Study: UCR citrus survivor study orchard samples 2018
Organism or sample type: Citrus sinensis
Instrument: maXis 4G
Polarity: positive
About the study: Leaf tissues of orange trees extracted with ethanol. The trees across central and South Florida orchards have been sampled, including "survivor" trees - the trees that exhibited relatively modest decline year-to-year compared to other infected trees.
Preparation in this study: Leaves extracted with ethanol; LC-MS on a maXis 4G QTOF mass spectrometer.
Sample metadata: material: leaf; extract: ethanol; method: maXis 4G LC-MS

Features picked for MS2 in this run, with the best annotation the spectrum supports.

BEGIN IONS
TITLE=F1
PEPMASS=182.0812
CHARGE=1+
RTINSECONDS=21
91.0533 8 C7H7+
119.0484 20 C8H7O+
123.0439 36 C7H7O2+
136.0757 100 C8H10NO+
137.0786 8
147.0441 13 C9H7O2+
165.0543 71 C9H9O3+
166.0564 3
182.0802 34 C9H12NO3+ precursor
END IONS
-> [M+H]+ of Tyrosine (C9H11NO3); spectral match. NC(Cc1ccc(O)cc1)C(=O)O

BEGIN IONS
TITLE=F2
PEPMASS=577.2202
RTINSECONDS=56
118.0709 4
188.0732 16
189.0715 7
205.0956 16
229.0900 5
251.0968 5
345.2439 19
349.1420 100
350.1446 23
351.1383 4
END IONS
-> No annotation.

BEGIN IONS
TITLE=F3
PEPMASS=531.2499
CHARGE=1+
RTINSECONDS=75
144.0813 5 C10H10N+
146.0604 27 C9H8NO+
147.0635 4
159.0912 3
188.0704 100 C11H10NO2+
189.0740 16
205.0975 84 C11H13N2O2+
206.1012 11
259.0979 5
327.1580 8 C20H23O4+
END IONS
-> C31H35N2O6+; most likely C31H34N2O6 as [M+H]+. No structure assigned. Estimated probability 0.90.

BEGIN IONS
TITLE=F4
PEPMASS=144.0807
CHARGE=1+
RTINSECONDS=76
91.0535 2 C7H7+
99.0498 1
115.0550 3 C9H7+
116.0573 2
117.0640 4
118.0657 13 C8H8N+
123.0191 1
127.0560 2
142.0649 2
144.0804 100 C10H10N+ precursor
END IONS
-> Composition C10H10N+; not identified further. May be an in-source fragment. Estimated probability 0.99.

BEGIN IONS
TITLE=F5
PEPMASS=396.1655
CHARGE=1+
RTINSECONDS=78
175.0617 7
189.0784 7
190.0859 17 C11H12NO2+
216.1023 5 C13H14NO2+
232.0959 6 C13H14NO3+
234.1124 100 C13H16NO3+
235.1163 14
396.1652 53 C19H26NO8+ precursor
END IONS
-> C19H26NO8+; most likely C19H25NO8 as [M+H]+. No structure assigned. Estimated probability 0.90.
Possible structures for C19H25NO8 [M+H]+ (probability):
- CC(O)Cc1cc(=O)c2cc(OC3OC(CO)C(O)C(O)C3O)ccc2n1C (in silico): 12%
- not listed: 88%

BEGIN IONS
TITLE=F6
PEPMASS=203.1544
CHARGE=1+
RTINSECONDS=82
117.0700 4 C9H9+
143.0711 4
144.0805 100 C10H10N+
145.0844 11
188.0691 4
203.1540 52 C13H19N2+ precursor
END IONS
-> Composition C13H19N2+; not identified further. Estimated probability 1.00.
Possible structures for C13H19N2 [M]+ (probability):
- N,N,N-trimethyltryptamine, C[N+](C)(C)CCc1c[nH]c2ccccc12: 30%
- not listed: 70%

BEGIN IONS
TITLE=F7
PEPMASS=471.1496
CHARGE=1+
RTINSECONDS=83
85.0271 4
163.0391 100 C9H7O3+
164.0422 11
229.0852 5 C14H13O3+
325.0921 28 C15H17O8+
326.0952 4
END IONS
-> C21H27O12+; most likely C21H26O12 as [M+H]+. No structure assigned. Estimated probability 0.97.
Possible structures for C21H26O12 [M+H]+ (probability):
- CC1OC(OCC2OC(Oc3ccc4ccc(=O)oc4c3)C(O)C(O)C2O)C(O)C(O)C1O: 43%
- CC1OC(OC2C(Oc3ccc4ccc(=O)oc4c3)OC(CO)C(O)C2O)C(O)C(O)C1O: 6%
- not listed: 51%

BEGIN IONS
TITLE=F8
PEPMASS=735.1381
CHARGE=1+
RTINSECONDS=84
147.0437 34 C9H7O2+
148.0461 6
169.0221 10
177.0545 11 C10H9O3+
233.0249 38
234.0329 6
265.1541 6
379.0638 100 C15H16NaO10+
380.0665 22
381.0645 6
END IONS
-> Composition C30H32NaO20+; not identified further. Estimated probability 0.98.

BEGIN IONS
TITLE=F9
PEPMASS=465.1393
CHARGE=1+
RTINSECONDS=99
111.0434 13 C6H7O2+
145.0303 18
174.0887 10
177.0549 100 C10H9O3+
178.0577 15
187.1072 14
193.0488 31 C10H9O4+
285.0801 10 C9H17O10+
289.0555 14 C11H13O9+
364.1580 10
END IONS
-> Composition C22H25O11+; not identified further. Estimated probability 0.95.

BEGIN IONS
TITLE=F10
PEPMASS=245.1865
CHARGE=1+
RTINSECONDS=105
86.0961 100 C5H12N+
131.0472 15
132.1021 8 C6H14NO2+
147.0433 7
175.0372 9
189.0577 53
190.0583 15
219.0781 9
229.0885 15
245.1834 21 C12H25N2O3+ precursor
END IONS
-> C12H25N2O3+; most likely C12H24N2O3 as [M+H]+. No structure assigned. Class: Carboxylic acids and derivatives. Estimated probability 0.90.
Possible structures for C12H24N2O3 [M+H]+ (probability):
- Leucylleucine, CC(C)CC(N)C(=O)NC(CC(C)C)C(=O)O: 25%
- H-Leu-Ile-OH, CCC(C)C(NC(=O)C(N)CC(C)C)C(=O)O: 8%
- H-Ile-Leu-OH, CCC(C)C(N)C(=O)NC(CC(C)C)C(=O)O: 4%
- not listed: 63%

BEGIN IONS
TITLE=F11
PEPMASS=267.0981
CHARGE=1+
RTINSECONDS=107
84.0433 4
91.0532 8 C7H7+
102.0535 3
116.0492 4
130.0493 10 C5H8NO3+
134.0603 100 C8H8NO+
135.0644 5
267.0967 13 C12H15N2O5+ precursor
END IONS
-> C12H15N2O5+; most likely C12H14N2O5 as [M+H]+. No structure assigned. Estimated probability 0.94.
Possible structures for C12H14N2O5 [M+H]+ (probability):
- CNc1ccccc1C(=O)NC(CC(=O)O)C(=O)O (in silico): 21%
- not listed: 79%

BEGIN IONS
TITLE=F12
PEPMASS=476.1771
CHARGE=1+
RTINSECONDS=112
121.0295 6
134.0600 39 C8H8NO+
135.0641 5
152.0709 100 C8H10NO2+
153.0739 4
160.0754 9 C10H10NO+
229.0856 9 C14H13O3+
251.0659 6
473.1940 11
474.1970 4
END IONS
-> C20H30NO12+; most likely C20H29NO12 as [M+H]+. No structure assigned. Estimated probability 0.92.
Possible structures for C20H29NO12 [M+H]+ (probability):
- NC(=O)C(OC1OC(COC2OC(CO)C(O)C(O)C2O)C(O)C(O)C1O)c1ccccc1: 13%
- CNc1ccccc1C(=O)OC1OC(COC2OC(CO)C(O)C(O)C2O)C(O)C(O)C1O (in silico): 6%
- not listed: 81%

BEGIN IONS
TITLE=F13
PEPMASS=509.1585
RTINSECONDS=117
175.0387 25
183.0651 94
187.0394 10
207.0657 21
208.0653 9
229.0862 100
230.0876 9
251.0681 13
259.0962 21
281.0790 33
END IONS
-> No confident match or formula.

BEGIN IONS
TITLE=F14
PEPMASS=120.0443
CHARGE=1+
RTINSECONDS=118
77.0329 3
92.0499 25 C6H6N+
95.0348 3
103.0524 8
105.0674 3
115.0551 3
120.0435 100 C7H6NO+ precursor
END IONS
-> C7H6NO+; most likely C7H5NO as [M+H]+. No structure assigned. Estimated probability 0.98.
Possible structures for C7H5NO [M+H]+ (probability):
- Anthranil, c1ccc2nocc2c1: 24%
- 2-Hydroxybenzonitrile, N#Cc1ccccc1O: 6%
- Benzisoxazole, c1ccc2oncc2c1: 5%
- not listed: 65%

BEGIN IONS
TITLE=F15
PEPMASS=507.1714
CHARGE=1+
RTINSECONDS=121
165.0551 14 C9H9O3+
175.0388 12 C10H7O3+
183.0658 100 C9H11O4+
184.0694 15
193.1582 15 C13H21O+
207.0659 49 C11H11O4+
242.1156 17 C12H18O5+•
251.0684 17
259.0946 23
281.0782 37
END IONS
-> C21H31O14+; most likely C21H30O14 as [M+H]+. No structure assigned. Estimated probability 0.96.

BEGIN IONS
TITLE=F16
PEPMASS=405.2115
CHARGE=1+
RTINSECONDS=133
147.1175 6 C11H15+
161.1323 6 C12H17+
179.1416 14
189.1272 8 C13H17O+
207.1380 52 C13H19O2+
208.1383 8
225.1483 100 C13H21O3+
226.1543 19
243.1599 20 C13H23O4+
364.2439 6
END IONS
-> C19H33O9+; most likely C19H32O9 as [M+H]+. No structure assigned. Estimated probability 0.93.

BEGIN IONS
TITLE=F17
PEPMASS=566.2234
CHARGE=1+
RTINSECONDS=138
105.0331 39 C7H5O+
207.0646 5 C11H11O4+
224.1073 100 C15H14NO+
225.1113 16
242.1177 50 C15H16NO2+
243.1202 9
END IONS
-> Composition C27H36NO12+; not identified further. Estimated probability 0.92.

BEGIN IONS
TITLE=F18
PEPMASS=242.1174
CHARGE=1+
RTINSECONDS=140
105.0331 100 C7H5O+
131.0484 23 C9H7O+
159.0443 19 C10H7O2+
159.0650 12
181.0463 19
187.0410 16
189.0553 49
201.0554 25
224.1067 31 C15H14NO+
242.1155 15 C15H16NO2+ precursor
END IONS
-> C15H16NO2+; most likely C15H15NO2 as [M+H]+. No structure assigned. Estimated probability 0.91.
Possible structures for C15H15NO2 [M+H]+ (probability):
- Benzamide, N-[(2S)-2-hydroxy-2-phenylethyl]-, O=C(NCC(O)c1ccccc1)c1ccccc1: 48%
- not listed: 52%

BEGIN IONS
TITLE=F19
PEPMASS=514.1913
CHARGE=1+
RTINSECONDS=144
185.1143 5
191.0583 11 C10H9NO3+•
206.0812 100 C11H12NO3+
207.0847 13
247.1342 3
368.1327 10 C17H22NO8+
511.1924 5
512.1924 3
END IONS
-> C23H32NO12+; most likely C23H31NO12 as [M+H]+. No structure assigned. Class: Quinolines and derivatives. Estimated probability 0.97.
Possible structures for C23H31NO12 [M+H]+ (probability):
- COc1cc(=O)n(C)c2c(OC3OC(COC4OC(C)C(O)C(O)C4O)C(O)C(O)C3O)cccc12 (in silico): 14%
- not listed: 86%

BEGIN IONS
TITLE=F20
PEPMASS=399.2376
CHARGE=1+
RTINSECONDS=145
95.0852 17 C7H11+
109.1010 15 C8H13+
125.0963 14 C8H13O+
135.1162 18 C10H15+
145.1015 34 C11H13+
159.1167 23 C12H15+
161.1327 38 C12H17+
191.1797 14 C14H23+
201.1643 50 C15H21+
219.1747 100 C15H23O+
END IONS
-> Composition C21H35O7+; not identified further. Estimated probability 1.00.
